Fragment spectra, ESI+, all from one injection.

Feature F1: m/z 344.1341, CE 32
msms = {107.0486: (158, "C7H7O+"), 114.0553: (74, "C5H8NO2+"), 119.0489: (97, "C8H7O+"), 123.0441: (160, "C7H7O2+"), 136.0755: (192, "C8H10NO+"), 144.0655: (67, "C6H10NO3+"), 147.0447: (108, "C9H7O2+"), 148.0752: (99, "C9H10NO+"), 165.0548: (260, "C9H9O3+"), 182.0805: (118, "C9H12NO3+"), 250.1068: (197, "C13H16NO4+ loss of C2H6O4"), 260.0919: (161, "C14H14NO4+ loss of CH8O4"), 262.1068: (130, "C14H16NO4+ loss of CH6O4"), 278.1011: 446, 280.1179: (274, "C14H18NO5+ loss of CH2O2 + H2O"), 296.1133: (343, "C14H18NO6+ loss of CH4O2"), 308.1127: (416, "C15H18NO6+ loss of 2 H2O"), 326.1238: (999, "C15H20NO7+ loss of H2O")}
Call: Likely formula C15H21NO8 ([M+H]+, ion C15H22NO8+). Class: Carboxylic acids and derivatives. RT = 2.2 min.
Candidates for C15H21NO8 [M+H]+, with the chance of each: N-(1-deoxy-fructopyranos-1-yl)-tyrosine betaine, O=C(O)C(Cc1ccc(O)cc1)NCC1(O)OCC(O)C(O)C1O, p=0.08; O=CC(NC(Cc1ccc(O)cc1)C(=O)O)C(O)C(O)C(O)CO (in silico), p=0.05; O=C(O)C(Cc1ccc(O)cc1)NCC(=O)C(O)C(O)C(O)CO, p=0.03; not listed, p=0.84

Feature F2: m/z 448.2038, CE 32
msms = {60.0451: (131, "C2H6NO+"), 72.0806: (73, "C4H10N+"), 84.0447: (160, "C4H6NO+"), 84.0810: (223, "C5H10N+"), 101.0711: (79, "C4H9N2O+"), 110.0714: (494, "C5H8N3+"), 127.0854: 65, 129.1028: (131, "C6H13N2O+"), 130.0491: (280, "C5H8NO3+"), 142.0875: 124, 147.0768: (497, "C5H11N2O3+"), 170.0460: 78, 187.1088: (492, "C8H15N2O3+"), 199.0718: (96, "C8H11N2O4+"), 215.1037: (167, "C9H15N2O4+"), 216.0972: (94, "C8H14N3O4+"), 217.0807: (235, "C6H11N5O4+•"), 234.1090: (999, "C8H16N3O5+")}
Call: Likely formula C17H29N5O9 ([M+H]+, ion C17H30N5O9+). Class: Polypeptides. RT = 2.2 min.
Candidates for C17H29N5O9 [M+H]+, with the chance of each: CC(C)C(NC(=O)C(N)CC(=O)O)C(=O)NC(CO)C(=O)NC(CCC(N)=O)C(=O)O (in silico), p=0.15; not listed, p=0.85

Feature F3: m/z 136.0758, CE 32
msms = {55.9347: 149, 72.9373: 95, 74.9526: 47, 88.9318: 27, 89.9401: 52, 90.9477: 193, 91.0543: (985, "C7H7+ loss of CH3NO"), 92.0576: 31, 105.9349: 30, 106.9426: 28, 107.9503: 57, 109.0646: (43, "C7H9O+ loss of HCN"), 118.0663: 72, 118.9429: 106, 119.0493: (715, "C8H7O+ loss of NH3"), 120.0535: 23, 125.9609: 25, 136.0760: (999, "C8H10NO+ (precursor)")}
Call: Composition C8H10NO+; not identified further. May be an in-source fragment. RT = 2.2 min

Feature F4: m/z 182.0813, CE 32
msms = {55.9343: 19, 71.9297: 17, 72.9372: 19, 89.9399: 26, 91.0543: (46, "C7H7+ loss of C2H5NO3"), 100.9322: 12, 105.9349: 122, 117.9352: 39, 118.9431: 16, 119.0492: (193, "C8H7O+ loss of CH5NO2"), 123.0441: (319, "C7H7O2+ loss of C2H5NO"), 123.9454: 15, 131.9502: 32, 136.0758: (999, "C8H10NO+ loss of CH2O2"), 147.0442: (169, "C9H7O2+ loss of H2O + NH3"), 149.9610: 109, 165.0548: (517, "C9H9O3+ loss of NH3"), 182.0809: (67, "C9H12NO3+ (precursor)")}
Call: [M+H]+ of Tyrosine (C9H11NO3); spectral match. NC(Cc1ccc(O)cc1)C(=O)O. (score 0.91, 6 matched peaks). RT = 2.2 min

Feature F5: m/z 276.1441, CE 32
msms = {84.0446: (52, "C4H6NO+"), 86.0964: (202, "C5H12N+"), 97.0286: (54, "C5H5O2+"), 127.0388: (64, "C6H7O3+"), 128.1070: (72, "C7H14NO+"), 132.1021: (89, "C6H14NO2+"), 140.1074: (127, "C8H14NO+"), 152.1072: (79, "C9H14NO+"), 158.1173: (74, "C8H16NO2+"), 174.1121: (62, "C8H16NO3+"), 186.1125: (172, "C9H16NO3+ loss of C3H6O3"), 198.1124: (132, "C10H16NO3+ loss of C2H6O3"), 210.1132: (70, "C11H16NO3+ loss of CH6O3"), 212.1277: (239, "C11H18NO3+ loss of CH2O2 + H2O"), 230.1387: (863, "C11H20NO4+ loss of CH2O2"), 248.1495: (62, "C11H22NO5+ loss of CO"), 258.1338: (395, "C12H20NO5+ loss of H2O"), 276.1441: (999, "C12H22NO6+ (precursor)")}
Call: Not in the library, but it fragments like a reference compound (CC(C)CC(NC(C=O)C(O)C(O)C(O)CO)C(=O)O) offset by -18.0106 = -H2O. That gives C12H22NO6+. Reads as water lost: an anhydro form, or an in-source dehydration ion of the same compound. The formula is firmer than the structure. RT = 2.2 min

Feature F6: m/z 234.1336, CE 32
msms = {70.0289: (99, "C3H4NO+"), 84.0808: (226, "C5H10N+"), 86.0966: (118, "C5H12N+"), 88.0394: (144, "C3H6NO2+"), 128.1069: (145, "C7H14NO+"), 129.1025: 85, 132.1019: (144, "C6H14NO2+"), 152.1070: (110, "C9H14NO+ loss of CH6O4"), 165.0754: (72, "C6H13O5+ loss of C4H7N"), 170.1178: (214, "C9H16NO2+ loss of CH2O2 + H2O"), 174.1133: (104, "C8H16NO3+ loss of C2H4O2"), 180.0802: 88, 188.1283: (999, "C9H18NO3+ loss of CH2O2"), 198.1156: 177, 203.7609: 91, 216.1244: 76, 226.1028: 208, 234.1350: (296, "C10H20NO5+ (precursor)")}
Call: Likely formula C10H19NO5 ([M+H]+, ion C10H20NO5+). RT = 2.2 min.
Candidates for C10H19NO5 [M+H]+, with the chance of each: CC(C)CC(NC(C(=O)O)C(C)O)C(=O)O, p=0.15; not listed, p=0.85

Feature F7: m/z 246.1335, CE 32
msms = {72.0811: (163, "C4H10N+"), 84.0442: (93, "C4H6NO+"), 84.0805: (131, "C5H10N+"), 86.0962: (119, "C5H12N+"), 126.0540: 114, 129.1021: 81, 140.1071: (227, "C8H14NO+"), 182.1189: 244, 183.9126: 411, 186.1128: (286, "C9H16NO3+ loss of C2H4O2"), 198.1127: (124, "C10H16NO3+ loss of CH4O2"), 200.1281: (999, "C10H18NO3+ loss of CH2O2"), 201.9216: 127, 213.9241: 210, 218.1395: (131, "C10H20NO4+ loss of CO"), 227.9400: 253, 228.1224: (348, "C11H18NO4+ loss of H2O"), 246.1343: (879, "C11H20NO5+ (precursor)")}
Call: Composition C11H20NO5+; not identified further. Class: Carboxylic acids and derivatives. RT = 2.2 min

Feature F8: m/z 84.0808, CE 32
msms = {55.0545: (18, "C4H7+ loss of CH3N"), 56.0498: (297, "C3H6N+ loss of C2H4"), 56.9650: 43, 57.0337: 11, 57.0702: (21, "C4H9+ loss of HCN"), 67.0545: (23, "C5H7+ loss of NH3"), 69.0577: 8, 71.9520: 135, 84.0808: (999, "C5H10N+ (precursor)")}
Call: Composition C5H10N+; not identified further. May be an in-source fragment. RT = 2.2 min

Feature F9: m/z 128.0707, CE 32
msms = {55.0545: (66, "C4H7+ loss of C2H3NO2"), 57.0450: 48, 58.0652: 16, 68.9970: 36, 69.0332: 37, 72.0441: 11, 82.0652: (999, "C5H8N+ loss of CH2O2"), 83.0486: 15, 84.0444: (58, "C4H6NO+ loss of C2H4O"), 84.0809: 21, 86.0602: (68, "C4H8NO+ loss of C2H2O"), 96.9373: 13, 100.0760: (62, "C5H10NO+ loss of CO"), 100.9379: 12, 110.0600: (47, "C6H8NO+ loss of H2O"), 112.0392: 14, 112.1112: 25, 128.0701: (748, "C6H10NO2+ (precursor)")}
Call: Composition C6H10NO2+; not identified further. RT = 2.2 min

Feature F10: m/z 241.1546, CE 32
msms = {58.0653: (15, "C3H8N+"), 84.0446: (7, "C4H6NO+"), 84.0808: (12, "C5H10N+"), 128.1072: (18, "C7H14NO+"), 183.9122: 11, 196.0972: (25, "C10H14NO3+ loss of C2H7N"), 241.1548: (999, "C12H21N2O3+ (precursor)")}
Call: Best ion formula, uncertain: C12H21N2O3+. RT = 2.2 min

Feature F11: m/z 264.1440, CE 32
msms = {72.0807: 65, 84.0444: (81, "C4H6NO+"), 84.0808: 58, 86.0965: (154, "C5H12N+"), 126.0553: (101, "C6H8NO2+"), 129.1021: 114, 140.1074: (289, "C8H14NO+"), 152.1069: (57, "C9H14NO+"), 164.1075: (104, "C10H14NO+"), 182.1176: (999, "C10H16NO2+ loss of CH6O4"), 186.1125: (408, "C9H16NO3+ loss of C2H6O3"), 198.1130: (216, "C10H16NO3+ loss of CH6O3"), 200.1284: (651, "C10H18NO3+ loss of CH2O2 + H2O"), 210.1121: (90, "C11H16NO3+ loss of 3 H2O"), 218.1408: 114, 228.1228: (738, "C11H18NO4+ loss of 2 H2O"), 246.1337: (746, "C11H20NO5+ loss of H2O"), 264.1446: (340, "C11H22NO6+ (precursor)")}
Call: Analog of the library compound (CC(C)CC(NC(C=O)C(O)C(O)C(O)CO)C(=O)O); mass difference -30.0106, -CH2O. Ion C11H22NO6+, neutral C11H21NO6. The scaffold is a hypothesis. RT = 2.3 min

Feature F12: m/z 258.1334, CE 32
msms = {84.0441: (111, "C4H6NO+"), 86.0963: (230, "C5H12N+"), 99.0441: (63, "C5H7O2+"), 101.0232: (62, "C4H5O3+"), 102.0551: (40, "C4H8NO2+"), 104.1069: (310, "C5H14NO+"), 112.0505: 105, 112.1116: (80, "C7H14N+"), 117.0541: (86, "C5H9O3+"), 129.1033: 75, 130.0499: (40, "C5H8NO3+"), 144.0646: 39, 156.0664: (49, "C7H10NO3+"), 158.1179: (292, "C8H16NO2+"), 210.1118: (77, "C11H16NO3+ loss of CH4O2"), 212.1293: 267, 230.1395: (89, "C11H20NO4+ loss of CO"), 258.1350: (999, "C12H20NO5+ (precursor)")}
Call: Composition C12H20NO5+; not identified further. RT = 2.3 min

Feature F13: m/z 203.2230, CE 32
msms = {58.0655: (34, "C3H8N+"), 72.0806: (24, "C4H10N+"), 84.0444: 25, 84.0810: (63, "C5H10N+"), 85.0284: 21, 100.0391: 11, 112.1121: 705, 126.0549: 52, 129.1388: (999, "C7H17N2+ from *CCCCNCCCN"), 138.0548: 57, 142.0483: 12, 144.0657: 24, 156.9782: 29, 158.1173: 13, 174.9884: 36, 185.9287: 13, 186.0752: 12, 203.2232: (232, "C10H27N4+ (precursor)")}
Call: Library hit: Spermine; C10H26N4; [M+H]+; NCCCNCCCCNCCCN. Compound class: Organic nitrogen compounds / Organonitrogen compounds. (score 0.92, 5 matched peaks). RT = 2.3 min

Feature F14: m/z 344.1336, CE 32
msms = {104.1071: (120, "C5H14NO+"), 107.0497: (125, "C7H7O+"), 110.0717: 79, 123.0444: (131, "C7H7O2+"), 136.0764: (201, "C8H10NO+"), 147.0442: (114, "C9H7O2+"), 148.0753: (93, "C9H10NO+"), 165.0556: (249, "C9H9O3+"), 182.0825: 117, 194.0846: 67, 250.1072: (128, "C13H16NO4+ loss of C2H6O4"), 260.0932: 192, 262.1096: 81, 278.1020: (344, "C14H16NO5+ loss of CH6O3"), 280.1175: (251, "C14H18NO5+ loss of CH2O2 + H2O"), 296.1121: (247, "C14H18NO6+ loss of CH4O2"), 308.1141: (462, "C15H18NO6+ loss of 2 H2O"), 326.1232: (999, "C15H20NO7+ loss of H2O")}
Call: Likely formula C15H21NO8 ([M+H]+, ion C15H22NO8+). Class: Carboxylic acids and derivatives. RT = 2.3 min.
Candidates for C15H21NO8 [M+H]+, with the chance of each: N-(1-deoxy-fructopyranos-1-yl)-tyrosine betaine, O=C(O)C(Cc1ccc(O)cc1)NCC1(O)OCC(O)C(O)C1O, p=0.08; O=CC(NC(Cc1ccc(O)cc1)C(=O)O)C(O)C(O)C(O)CO (in silico), p=0.05; O=C(O)C(Cc1ccc(O)cc1)NCC(=O)C(O)C(O)C(O)CO, p=0.03; not listed, p=0.84

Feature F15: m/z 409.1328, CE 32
msms = {70.0652: (42, "C4H8N+"), 84.0809: (31, "C5H10N+"), 110.0716: (95, "C5H8N3+"), 114.0553: (27, "C5H8NO2+"), 120.0805: (24, "C8H10N+"), 123.0530: (55, "C4H8N2NaO+"), 124.0383: (19, "C4H4N4O+•"), 151.0481: (89, "C5H8N2NaO2+"), 152.0322: (68, "C5H7NNaO3+"), 169.0587: (166, "C5H10N2NaO3+"), 185.0921: (59, "C8H13N2O3+"), 235.0687: (85, "C9H12N2NaO4+"), 263.0634: 141, 281.0747: (144, "C10H14N2NaO6+"), 364.1107: (84, "C14H19N3NaO7+ loss of CH3NO"), 392.1053: (115, "C15H19N3NaO8+ loss of NH3"), 392.7079: 24, 409.1326: (999, "C15H22N4NaO8+ (precursor)")}
Call: Likely formula C15H22N4O8 ([M+Na]+, ion C15H22N4NaO8+). RT = 2.3 min.
Candidates for C15H22N4O8 [M+Na]+, with the chance of each: NC(=O)CCC(NC(=O)C(CCC(=O)O)NC(=O)C1CCC(=O)N1)C(=O)O (in silico), p=0.19; not listed, p=0.81

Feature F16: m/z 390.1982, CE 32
msms = {83.0606: (120, "C4H7N2+"), 84.0444: (82, "C4H6NO+"), 84.0809: (252, "C5H10N+"), 110.0710: 32, 128.0827: (63, "C5H10N3O+"), 129.1024: (999, "C6H13N2O+"), 139.0868: (40, "C7H11N2O+"), 195.1128: 31, 222.1245: (93, "C11H16N3O2+"), 223.1077: 37, 239.1500: 406, 240.1341: (357, "C11H18N3O3+"), 244.0807: 29, 257.1601: 34, 258.1442: 31, 262.1376: 63, 372.1882: (364, "C15H26N5O6+ loss of H2O"), 373.1713: (429, "C15H25N4O7+ loss of NH3")}
Call: Likely formula C15H27N5O7 ([M+H]+, ion C15H28N5O7+). RT = 2.3 min.
Candidates for C15H27N5O7 [M+H]+, with the chance of each: Gln-Lys-Asp, NCCCCC(NC(=O)C(N)CCC(N)=O)C(=O)NC(CC(=O)O)C(=O)O, p=0.48; not listed, p=0.52

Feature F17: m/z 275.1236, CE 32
msms = {60.0811: (41, "C3H10N+"), 73.0289: (69, "C3H5O2+"), 84.0448: (52, "C4H6NO+"), 84.0810: (59, "C5H10N+"), 85.0283: (218, "C4H5O2+"), 86.0971: 37, 108.0451: 37, 115.0395: (78, "C5H7O3+"), 125.0711: (999, "C6H9N2O+"), 126.0555: (54, "C6H8NO2+"), 129.1024: (44, "C6H13N2O+"), 143.0816: (107, "C6H11N2O2+"), 212.1291: 40, 217.0711: (97, "C9H13O6+ loss of C2H6N2"), 230.1394: 152, 257.1120: 130, 258.1362: 63, 275.1221: (290, "C11H19N2O6+ (precursor)")}
Call: Likely formula C11H18N2O6 ([M+H]+, ion C11H19N2O6+). RT = 2.3 min

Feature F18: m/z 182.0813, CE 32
msms = {55.9345: 19, 71.9292: 26, 72.9372: 28, 89.9402: 28, 91.0543: (49, "C7H7+ loss of C2H5NO3"), 95.0492: (19, "C6H7O+ loss of C3H5NO2"), 105.9348: 158, 117.9352: 45, 118.9423: 20, 119.0493: (209, "C8H7O+ loss of CH5NO2"), 123.0441: (340, "C7H7O2+ loss of C2H5NO"), 131.9502: 35, 136.0758: (999, "C8H10NO+ loss of CH2O2"), 136.1000: 17, 147.0442: (180, "C9H7O2+ loss of H2O + NH3"), 149.9610: 120, 165.0548: (524, "C9H9O3+ loss of NH3"), 182.0823: (68, "C9H12NO3+ (precursor)")}
Call: Neutral formula C9H11NO3 ([M+H]+); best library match Tyrosine, SMILES NC(Cc1ccc(O)cc1)C(=O)O. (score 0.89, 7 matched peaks). RT = 2.3 min

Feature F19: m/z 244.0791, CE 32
msms = {61.0162: 9, 61.0219: 7, 84.0443: (25, "C4H6NO+"), 88.0393: (11, "C3H6NO2+"), 124.0371: (8, "C4H7NNaO2+"), 128.1355: 7, 133.0616: (7, "C7H10NaO+"), 139.0500: 7, 143.0313: (11, "C4H8NaO4+"), 156.1384: 9, 181.0609: 20, 199.0720: 12, 209.0537: 6, 221.0691: 12, 226.0683: (100, "C8H13NNaO5+ loss of H2O"), 227.0654: 17, 229.9285: 11, 244.0790: (999, "C8H15NNaO6+ (precursor)")}
Call: Likely formula C8H15NO6 ([M+Na]+, ion C8H15NNaO6+). Class: Organooxygen compounds. RT = 2.3 min.
Candidates for C8H15NO6 [M+Na]+, with the chance of each: N-Acetyl-D-Mannosamine, CC(=O)NC(C=O)C(O)C(O)C(O)CO, p=0.09; N-acetylglucosamine, CC(=O)NC1C(O)OC(CO)C(O)C1O, p=0.05; not listed, p=0.86

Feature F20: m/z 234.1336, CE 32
msms = {70.0649: (135, "C4H8N+"), 84.0812: (88, "C5H10N+"), 86.0967: (78, "C5H12N+"), 100.0758: (87, "C5H10NO+"), 128.1080: (96, "C7H14NO+"), 132.1026: (86, "C6H14NO2+"), 142.0864: (82, "C7H12NO2+ loss of C3H8O3"), 146.0811: (202, "C6H12NO3+ loss of C4H8O2"), 152.1079: (197, "C9H14NO+ loss of CH6O4"), 158.1183: (102, "C8H16NO2+ loss of C2H4O3"), 170.0819: (230, "C8H12NO3+ loss of C2H8O2"), 170.1183: (395, "C9H16NO2+ loss of CH2O2 + H2O"), 174.1137: 84, 188.0919: (102, "C8H14NO4+ loss of C2H6O"), 188.1283: (999, "C9H18NO3+ loss of CH2O2"), 198.1129: (305, "C10H16NO3+ loss of 2 H2O"), 216.1265: 155, 226.1031: 72}
Call: Likely formula C10H19NO5 ([M+H]+, ion C10H20NO5+). Class: Carboxylic acids and derivatives. RT = 2.3 min.
Candidates for C10H19NO5 [M+H]+, with the chance of each: O=C(O)CCC(NCCCCCO)C(=O)O (in silico), p=0.10; CC(C)CC(NC(C(=O)O)C(C)O)C(=O)O, p=0.06; not listed, p=0.84

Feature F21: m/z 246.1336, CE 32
msms = {84.0446: (110, "C4H6NO+"), 84.0806: (73, "C5H10N+"), 86.0964: (150, "C5H12N+"), 110.0713: 107, 126.0539: 93, 140.1073: (253, "C8H14NO+"), 156.0769: 128, 164.1060: 70, 182.1175: (265, "C10H16NO2+ loss of CH2O2 + H2O"), 183.9124: 300, 186.1126: (310, "C9H16NO3+ loss of C2H4O2"), 198.1124: (144, "C10H16NO3+ loss of CH4O2"), 200.1282: (999, "C10H18NO3+ loss of CH2O2"), 201.9236: 104, 213.9230: 171, 227.9372: 169, 228.1235: (323, "C11H18NO4+ loss of H2O"), 246.1350: (830, "C11H20NO5+ (precursor)")}
Call: Composition C11H20NO5+; not identified further. Class: Carboxylic acids and derivatives. RT = 2.3 min

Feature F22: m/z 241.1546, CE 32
msms = {58.0654: (16, "C3H8N+"), 84.0445: (34, "C4H6NO+"), 84.0807: (14, "C5H10N+"), 128.1072: (17, "C7H14NO+"), 130.0500: (13, "C5H8NO3+"), 136.0756: (15, "C8H10NO+"), 137.0791: 10, 138.0811: 14, 183.9130: 10, 196.0958: 22, 227.0216: 6, 229.0017: 6, 241.1548: (999, "C12H21N2O3+ (precursor)")}
Call: Composition C12H21N2O3+; not identified further. RT = 2.3 min

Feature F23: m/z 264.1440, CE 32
msms = {84.0445: (186, "C4H6NO+"), 86.0965: (235, "C5H12N+"), 126.0547: (92, "C6H8NO2+"), 130.0505: (68, "C5H8NO3+"), 132.1019: (119, "C6H14NO2+"), 140.1071: (310, "C8H14NO+"), 152.1080: (77, "C9H14NO+"), 158.1194: 107, 164.1071: (125, "C10H14NO+"), 182.1176: (999, "C10H16NO2+ loss of CH6O4"), 186.1124: (426, "C9H16NO3+ loss of C2H6O3"), 198.1127: (243, "C10H16NO3+ loss of CH6O3"), 200.1280: (622, "C10H18NO3+ loss of CH2O2 + H2O"), 210.1144: 59, 218.1384: (390, "C10H20NO4+ loss of CH2O2"), 228.1229: (741, "C11H18NO4+ loss of 2 H2O"), 246.1333: (715, "C11H20NO5+ loss of H2O"), 264.1453: (519, "C11H22NO6+ (precursor)")}
Call: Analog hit: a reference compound | CC(C)CC(NC(C=O)C(O)C(O)C(O)CO)C(=O)O | [M+H]+ | delta -30.0106 | -CH2O. Formula C11H21NO6, [M+H]+. The formula is firmer than the structure. RT = 2.3 min

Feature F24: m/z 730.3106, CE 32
msms = {70.0651: (263, "C4H8N+"), 112.0872: (155, "C5H10N3+"), 115.0869: (75, "C5H11N2O+"), 116.0713: (92, "C5H10NO2+"), 185.0557: (104, "C7H9N2O4+"), 195.0785: (87, "C12H9N3+•"), 196.0609: (148, "C9H10NO4+"), 209.1040: (71, "C9H13N4O2+"), 212.1047: (101, "C11H16O4+•"), 255.1095: 228, 272.1345: 125, 386.2137: 257, 404.1874: 122, 501.2401: 599, 616.2463: 84, 633.2565: 109, 713.2734: 96, 730.3109: (999, "C27H44N11O13+ (precursor)")}
Call: Likely formula C27H43N11O13 ([M+H]+, ion C27H44N11O13+). Class: Peptidomimetics. RT = 2.3 min.
Candidates for C27H43N11O13 [M+H]+, with the chance of each: N=C(N)NCCCC(NC(=O)C(CC(=O)O)NC(=O)C(CC(=O)O)NC(=O)C(N)CC(N)=O)C(=O)NC(CC(N)=O)C(=O)N1CCCC1C(=O)O (in silico), p=0.11; not listed, p=0.89

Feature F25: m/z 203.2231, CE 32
msms = {58.0653: (31, "C3H8N+"), 72.0810: (29, "C4H10N+"), 84.0442: 30, 84.0808: (70, "C5H10N+"), 85.0285: 33, 98.0603: 10, 100.0396: 11, 112.1121: 704, 126.0550: 64, 129.1387: (999, "C7H17N2+ from *CCCCNCCCN"), 138.0545: 60, 144.0650: 29, 158.1176: 45, 168.0659: 12, 185.9298: 12, 188.9528: 11, 188.9992: 18, 203.2231: (210, "C10H27N4+ (precursor)")}
Call: C10H26N4, seen as [M+H]+. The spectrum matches Spermine, NCCCNCCCCNCCCN (MSI level 2). Belongs to Organic nitrogen compounds / Organonitrogen compounds. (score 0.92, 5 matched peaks). RT = 2.4 min

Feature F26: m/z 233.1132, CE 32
msms = {70.0286: (153, "C3H4NO+"), 72.0809: (519, "C4H10N+"), 74.0235: (84, "C2H4NO2+"), 88.0392: (163, "C3H6NO2+"), 118.0865: (562, "C5H12NO2+"), 127.0867: (111, "C6H11N2O+"), 132.1018: (64, "C6H14NO2+"), 141.1014: (64, "C7H13N2O+ loss of C2H4O4"), 152.0708: (166, "C8H10NO2+ loss of CH7NO3"), 169.0974: (64, "C8H13N2O2+ loss of CH2O2 + H2O"), 170.0816: (62, "C8H12NO3+ loss of CH5NO2"), 173.0920: (91, "C7H13N2O3+ loss of C2H4O2"), 187.1080: (999, "C8H15N2O3+ loss of CH2O2"), 188.1284: 230, 198.0766: (165, "C9H12NO4+ loss of H2O + NH3"), 215.1038: 74, 218.9447: 128, 233.1128: (346, "C9H17N2O5+ (precursor)")}
Call: Likely formula C9H16N2O5 ([M+H]+, ion C9H17N2O5+). RT = 2.4 min.
Candidates for C9H16N2O5 [M+H]+, with the chance of each: Aspartyl-Valine, CC(C)C(NC(=O)C(N)CC(=O)O)C(=O)O, p=0.18; not listed, p=0.82

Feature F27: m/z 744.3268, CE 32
msms = {70.0653: (243, "C4H8N+"), 87.0551: (88, "C3H7N2O+"), 102.0548: (105, "C4H8NO2+"), 112.0871: (154, "C5H10N3+"), 115.0871: (89, "C5H11N2O+"), 196.0611: 143, 212.1035: (111, "C9H14N3O3+"), 213.0867: (88, "C9H13N2O4+"), 216.0981: (110, "C8H14N3O4+"), 226.0812: (89, "C7H10N6O3+•"), 244.0923: (120, "C9H14N3O5+"), 255.1087: (138, "C10H15N4O4+"), 272.1366: (86, "C11H14N9+"), 386.2150: 215, 501.2395: 151, 515.2212: 144, 647.2717: 156, 744.3264: (999, "C28H46N11O13+ (precursor)")}
Call: Likely formula C28H45N11O13 ([M+H]+, ion C28H46N11O13+). Class: Polypeptides. RT = 2.4 min.
Candidates for C28H45N11O13 [M+H]+, with the chance of each: N=C(N)NCCCC(NC(=O)C(CC(=O)O)NC(=O)C(CCC(=O)O)NC(=O)C(N)CC(N)=O)C(=O)NC(CC(N)=O)C(=O)N1CCCC1C(=O)O (in silico), p=0.13; not listed, p=0.87

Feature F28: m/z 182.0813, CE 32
msms = {55.9349: 30, 71.9294: 28, 72.9372: 31, 89.9398: 45, 90.9480: 19, 91.0546: (46, "C7H7+ loss of C2H5NO3"), 105.9349: 206, 117.9353: 59, 118.9431: 18, 119.0492: (193, "C8H7O+ loss of CH5NO2"), 123.0442: (338, "C7H7O2+ loss of C2H5NO"), 123.9456: 21, 131.9510: 46, 136.0759: (999, "C8H10NO+ loss of CH2O2"), 147.0442: (167, "C9H7O2+ loss of H2O + NH3"), 149.9613: 187, 165.0549: (525, "C9H9O3+ loss of NH3"), 182.0824: (77, "C9H12NO3+ (precursor)")}
Call: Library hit: Tyrosine; C9H11NO3; [M+H]+; NC(Cc1ccc(O)cc1)C(=O)O. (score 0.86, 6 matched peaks). RT = 2.4 min

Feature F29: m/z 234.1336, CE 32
msms = {69.0700: 24, 70.0651: 30, 86.0965: (143, "C5H12N+"), 96.0447: 28, 100.0756: 35, 103.0394: 31, 128.1071: (208, "C7H14NO+"), 132.1021: (196, "C6H14NO2+"), 146.0806: (51, "C6H12NO3+ loss of C4H8O2"), 152.1070: (60, "C9H14NO+ loss of CH6O4"), 158.1181: (43, "C8H16NO2+ loss of C2H4O3"), 170.1182: (76, "C9H16NO2+ loss of CH2O2 + H2O"), 174.1127: (149, "C8H16NO3+ loss of C2H4O2"), 188.0933: 67, 188.1282: (999, "C9H18NO3+ loss of CH2O2"), 198.1124: (124, "C10H16NO3+ loss of 2 H2O"), 216.1265: 29, 234.1355: (324, "C10H20NO5+ (precursor)")}
Call: Likely formula C10H19NO5 ([M+H]+, ion C10H20NO5+). Class: Carboxylic acids and derivatives. RT = 2.4 min.
Candidates for C10H19NO5 [M+H]+, with the chance of each: CC(C)CC(NCC(O)CC(=O)O)C(=O)O (in silico), p=0.16; CC(C)CC(NCCC(O)C(=O)O)C(=O)O, p=0.11; not listed, p=0.73

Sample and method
Organism: Homo sapiens
Mass spectrometer: Thermo Q Exactive HF-X Orbitrap
Preparation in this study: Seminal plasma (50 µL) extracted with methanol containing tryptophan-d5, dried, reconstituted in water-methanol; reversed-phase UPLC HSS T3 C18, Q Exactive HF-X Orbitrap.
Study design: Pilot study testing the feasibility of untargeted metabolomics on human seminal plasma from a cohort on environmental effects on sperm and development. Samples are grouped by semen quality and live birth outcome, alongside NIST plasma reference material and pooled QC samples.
Clinical group: normal semen quality
Birth outcome: Live birth
Material: seminal plasma
Sample: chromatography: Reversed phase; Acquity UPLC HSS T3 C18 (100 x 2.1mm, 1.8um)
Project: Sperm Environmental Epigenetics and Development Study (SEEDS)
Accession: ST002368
